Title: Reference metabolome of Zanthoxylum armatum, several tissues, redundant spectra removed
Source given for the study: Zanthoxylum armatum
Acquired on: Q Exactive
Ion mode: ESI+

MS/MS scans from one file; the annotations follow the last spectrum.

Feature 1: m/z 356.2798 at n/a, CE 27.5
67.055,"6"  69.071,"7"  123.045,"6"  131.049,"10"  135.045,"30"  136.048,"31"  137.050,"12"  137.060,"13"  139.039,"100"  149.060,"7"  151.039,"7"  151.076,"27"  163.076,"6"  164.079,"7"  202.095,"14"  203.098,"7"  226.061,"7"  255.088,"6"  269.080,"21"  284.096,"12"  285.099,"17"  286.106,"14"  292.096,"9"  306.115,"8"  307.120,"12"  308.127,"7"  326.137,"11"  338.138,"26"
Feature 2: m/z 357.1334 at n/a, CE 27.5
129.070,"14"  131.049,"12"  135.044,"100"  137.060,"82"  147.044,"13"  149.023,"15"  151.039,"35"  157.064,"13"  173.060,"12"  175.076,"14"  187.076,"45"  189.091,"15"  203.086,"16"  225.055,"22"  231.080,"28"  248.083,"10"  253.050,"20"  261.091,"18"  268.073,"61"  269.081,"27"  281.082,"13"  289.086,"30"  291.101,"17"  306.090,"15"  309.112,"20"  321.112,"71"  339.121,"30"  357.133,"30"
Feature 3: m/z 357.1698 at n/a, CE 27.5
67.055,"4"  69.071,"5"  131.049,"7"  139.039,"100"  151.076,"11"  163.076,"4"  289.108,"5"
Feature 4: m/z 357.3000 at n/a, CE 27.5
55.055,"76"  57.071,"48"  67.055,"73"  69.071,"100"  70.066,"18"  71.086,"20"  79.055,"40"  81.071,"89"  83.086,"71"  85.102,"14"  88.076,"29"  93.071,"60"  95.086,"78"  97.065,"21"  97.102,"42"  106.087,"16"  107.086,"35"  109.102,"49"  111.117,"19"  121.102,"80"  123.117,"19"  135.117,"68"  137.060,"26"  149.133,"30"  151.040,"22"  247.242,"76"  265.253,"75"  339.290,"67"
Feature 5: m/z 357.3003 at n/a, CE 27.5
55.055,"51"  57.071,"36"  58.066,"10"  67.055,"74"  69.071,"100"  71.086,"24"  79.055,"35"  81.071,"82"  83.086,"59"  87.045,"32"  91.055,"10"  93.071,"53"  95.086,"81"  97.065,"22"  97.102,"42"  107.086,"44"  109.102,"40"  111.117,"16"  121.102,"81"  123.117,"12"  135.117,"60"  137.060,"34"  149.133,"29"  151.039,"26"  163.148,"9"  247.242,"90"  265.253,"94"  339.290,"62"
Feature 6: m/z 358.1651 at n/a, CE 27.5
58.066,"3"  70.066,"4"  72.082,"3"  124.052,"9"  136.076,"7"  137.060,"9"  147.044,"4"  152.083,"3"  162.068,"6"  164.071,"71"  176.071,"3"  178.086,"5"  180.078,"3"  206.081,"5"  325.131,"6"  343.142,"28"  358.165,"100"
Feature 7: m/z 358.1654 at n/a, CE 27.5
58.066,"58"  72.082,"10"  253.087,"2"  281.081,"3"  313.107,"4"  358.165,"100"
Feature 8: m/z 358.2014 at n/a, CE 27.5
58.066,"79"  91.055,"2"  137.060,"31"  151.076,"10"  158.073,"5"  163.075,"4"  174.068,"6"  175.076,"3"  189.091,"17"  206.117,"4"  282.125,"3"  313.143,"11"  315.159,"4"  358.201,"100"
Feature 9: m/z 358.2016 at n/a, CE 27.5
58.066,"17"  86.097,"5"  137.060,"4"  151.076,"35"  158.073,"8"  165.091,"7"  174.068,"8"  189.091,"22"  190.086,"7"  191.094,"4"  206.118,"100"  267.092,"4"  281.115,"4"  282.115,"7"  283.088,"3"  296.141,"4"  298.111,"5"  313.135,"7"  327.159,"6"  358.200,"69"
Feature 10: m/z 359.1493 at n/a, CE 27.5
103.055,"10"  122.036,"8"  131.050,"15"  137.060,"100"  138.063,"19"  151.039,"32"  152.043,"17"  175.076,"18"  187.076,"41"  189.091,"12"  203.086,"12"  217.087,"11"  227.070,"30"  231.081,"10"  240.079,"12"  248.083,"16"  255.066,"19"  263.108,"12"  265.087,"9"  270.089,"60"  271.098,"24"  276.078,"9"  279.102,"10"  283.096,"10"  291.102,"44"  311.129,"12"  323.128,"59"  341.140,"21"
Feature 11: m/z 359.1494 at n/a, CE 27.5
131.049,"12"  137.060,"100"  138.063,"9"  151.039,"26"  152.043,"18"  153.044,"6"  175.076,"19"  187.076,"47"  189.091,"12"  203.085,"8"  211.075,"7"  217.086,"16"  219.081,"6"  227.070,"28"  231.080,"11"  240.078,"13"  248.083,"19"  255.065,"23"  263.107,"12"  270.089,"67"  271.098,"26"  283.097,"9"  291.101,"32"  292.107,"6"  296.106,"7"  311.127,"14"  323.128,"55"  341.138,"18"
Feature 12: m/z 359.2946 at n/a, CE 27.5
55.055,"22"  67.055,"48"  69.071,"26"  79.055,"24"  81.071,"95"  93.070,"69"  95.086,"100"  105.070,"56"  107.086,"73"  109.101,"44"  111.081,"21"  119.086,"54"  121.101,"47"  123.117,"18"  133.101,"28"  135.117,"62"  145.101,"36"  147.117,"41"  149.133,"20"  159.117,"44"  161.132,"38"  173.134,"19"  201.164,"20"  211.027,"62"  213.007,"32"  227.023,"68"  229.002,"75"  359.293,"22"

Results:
1 (356.2798): Ion formula C20H38NO4+; adduct and structure open.
Peak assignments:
67.055 C5H7+
69.071 C5H9+
123.045 C7H7O2+
131.049 C9H7O+
135.045 C8H7O2+
137.060 C8H9O2+
139.039 C7H7O3+
149.060 C9H9O2+
151.039 C8H7O3+
151.076 C9H11O2+
163.076 C10H11O2+
2 (357.1334): Likely formula C20H20O6 ([M+H]+, ion C20H21O6+).
Peak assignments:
129.070 C10H9+
131.049 C9H7O+
135.044 C8H7O2+
137.060 C8H9O2+
147.044 C9H7O2+
149.023 C8H5O3+
151.039 C8H7O3+
173.060 C11H9O2+
175.076 C11H11O2+
187.076 C12H11O2+
189.091 C12H13O2+
203.086 C16H11+
225.055 C14H9O3+
231.080 C17H11O+
248.083 C17H12O2+•
253.050 C15H9O4+
261.091 C18H13O2+
268.073 C16H12O4+•
269.081 C16H13O4+
281.082 C17H13O4+
289.086 C19H13O3+
291.101 C19H15O3+
306.090 C19H14O4+•
309.112 C19H17O4+
321.112 C20H17O4+
357.133 C20H21O6+ precursor
Ranked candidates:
Pluviatilol, COc1cc(C2OCC3C(c4ccc5c(c4)OCO5)OCC23)ccc1O as [M+H]+, p=0.25
COc1cc(C2OCC(C(O)c3ccc4c(c3)OCO4)C2CO)ccc1O as [M+H-H2O]+, p=0.04
none of these, p=0.71
3 (357.1698): Ion formula C21H25O5+; adduct and structure open. Likely class: Flavonoids.
Peak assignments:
69.071 C5H9+
131.049 C9H7O+
139.039 C7H7O3+
151.076 C9H11O2+
289.108 C16H17O5+
4 (357.3000): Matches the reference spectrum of MG 18:1: C21H40O4, ion [M+H]+. Belongs to monoacylglycerol.
Peak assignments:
55.055 C4H7+
57.071 C4H9+
67.055 C5H7+
69.071 C5H9+
71.086 C5H11+
79.055 C6H7+
81.071 C6H9+
83.086 C6H11+
85.102 C6H13+
93.071 C7H9+
95.086 C7H11+
97.065 C6H9O+
97.102 C7H13+
107.086 C8H11+
109.102 C8H13+
111.117 C8H15+
121.102 C9H13+
123.117 C9H15+
135.117 C10H15+
149.133 C11H17+
247.242 C18H31+
265.253 C18H33O+
339.290 C21H39O3+
5 (357.3003): [M+H]+ of MG 18:1, C21H40O4. Confidence 0.97.
Peak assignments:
55.055 C4H7+
57.071 C4H9+
67.055 C5H7+
69.071 C5H9+
71.086 C5H11+
79.055 C6H7+
81.071 C6H9+
83.086 C6H11+
87.045 C4H7O2+
91.055 C7H7+
93.071 C7H9+
95.086 C7H11+
97.065 C6H9O+
97.102 C7H13+
107.086 C8H11+
109.102 C8H13+
111.117 C8H15+
121.102 C9H13+
123.117 C9H15+
135.117 C10H15+
137.060 C8H9O2+
149.133 C11H17+
163.148 C12H19+
247.242 C18H31+
265.253 C18H33O+
339.290 C21H39O3+
6 (358.1651): Ion formula C20H24NO5+; adduct and structure open. Confidence 1.00.
Peak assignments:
58.066 C3H8N+
70.066 C4H8N+
124.052 C7H8O2+•
136.076 C8H10NO+
137.060 C8H9O2+
147.044 C9H7O2+
164.071 C9H10NO2+
178.086 C10H12NO2+
206.081 C11H12NO3+
343.142 C19H21NO5+•
358.165 C20H24NO5+ precursor
7 (358.1654): Ion formula C20H24NO5+; adduct and structure open. Confidence 0.97.
Peak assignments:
58.066 C3H8N+
72.082 C4H10N+
281.081 C17H13O4+
313.107 C18H17O5+
358.165 C20H24NO5+ precursor
8 (358.2014): Likely formula C21H28NO4 ([M]+, ion C21H28NO4+). Likely class: Isoquinolines and derivatives. Confidence 0.97.
Peak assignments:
58.066 C3H8N+
137.060 C8H9O2+
151.076 C9H11O2+
163.075 C10H11O2+
189.091 C12H13O2+
206.117 C12H16NO2+
313.143 C19H21O4+
315.159 C19H23O4+
358.201 C21H28NO4+ precursor
Ranked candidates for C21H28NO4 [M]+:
COc1ccc(CC2c3cc(OC)c(OC)cc3CC[N+]2(C)C)cc1O, p=0.28
COc1cc(CC2c3cc(OC)c(OC)cc3CC[N+]2(C)C)ccc1O (in silico), p=0.07
none of these, p=0.65
9 (358.2016): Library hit: Laudanosine; C21H27NO4; [M+H]+; COc1ccc(CC2c3cc(OC)c(OC)cc3CCN2C)cc1OC. Class: Organoheterocyclic compounds / Isoquinolines and derivatives.
Peak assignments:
151.076 C9H11O2+ (piece *Cc1ccc(OC)c(OC)c1)
165.091 C10H13O2+
189.091 C12H13O2+
190.086 C11H12NO2+
206.118 C12H16NO2+ (piece *C1c2cc(OC)c(OC)cc2CCN1C)
327.159 C20H23O4+
358.200 C21H28NO4+ precursor
10 (359.1493): Level 3: C20H22O6 | [M+H]+ | pinoresinol or isomer | COc1cc(C2OCC3C(c4ccc(O)c(OC)c4)OCC23)ccc1O. Belongs to Furanoid lignans.
Peak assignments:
137.060 C8H9O2+
175.076 C11H11O2+
187.076 C12H11O2+
189.091 C12H13O2+
217.087 C13H13O3+
227.070 C14H11O3+
231.081 C17H11O+
240.079 C15H12O3+•
248.083 C17H12O2+•
255.066 C15H11O4+
263.108 C18H15O2+
265.087 C17H13O3+
270.089 C16H14O4+•
271.098 C16H15O4+
279.102 C18H15O3+
291.102 C19H15O3+
311.129 C19H19O4+
323.128 C20H19O4+
341.140 C20H21O5+
11 (359.1494): [M+H]+ of C20H22O6. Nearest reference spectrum pinoresinol, c1cc(C2OCC3C(c4ccc(O)c(OC)c4)OCC23)cc(OC)c1O; the fit is partial, so an isomer is as likely. Belongs to Furanoid lignans.
Peak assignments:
137.060 C8H9O2+
175.076 C11H11O2+
187.076 C12H11O2+
189.091 C12H13O2+
211.075 C14H11O2+
217.086 C13H13O3+
227.070 C14H11O3+
231.080 C17H11O+
240.078 C15H12O3+•
263.107 C18H15O2+
270.089 C16H14O4+•
271.098 C16H15O4+
283.097 C17H15O4+
291.101 C19H15O3+
323.128 C20H19O4+
341.138 C20H21O5+
12 (359.2946): Ion formula C24H39O2+; adduct and structure open. Confidence 1.00.
Peak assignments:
55.055 C4H7+
67.055 C5H7+
69.071 C5H9+
79.055 C6H7+
81.071 C6H9+
93.070 C7H9+
95.086 C7H11+
105.070 C8H9+
107.086 C8H11+
109.101 C8H13+
111.081 C7H11O+
119.086 C9H11+
121.101 C9H13+
123.117 C9H15+
133.101 C10H13+
135.117 C10H15+
145.101 C11H13+
147.117 C11H15+
149.133 C11H17+
159.117 C12H15+
161.132 C12H17+
201.164 C15H21+
359.293 C24H39O2+ precursor
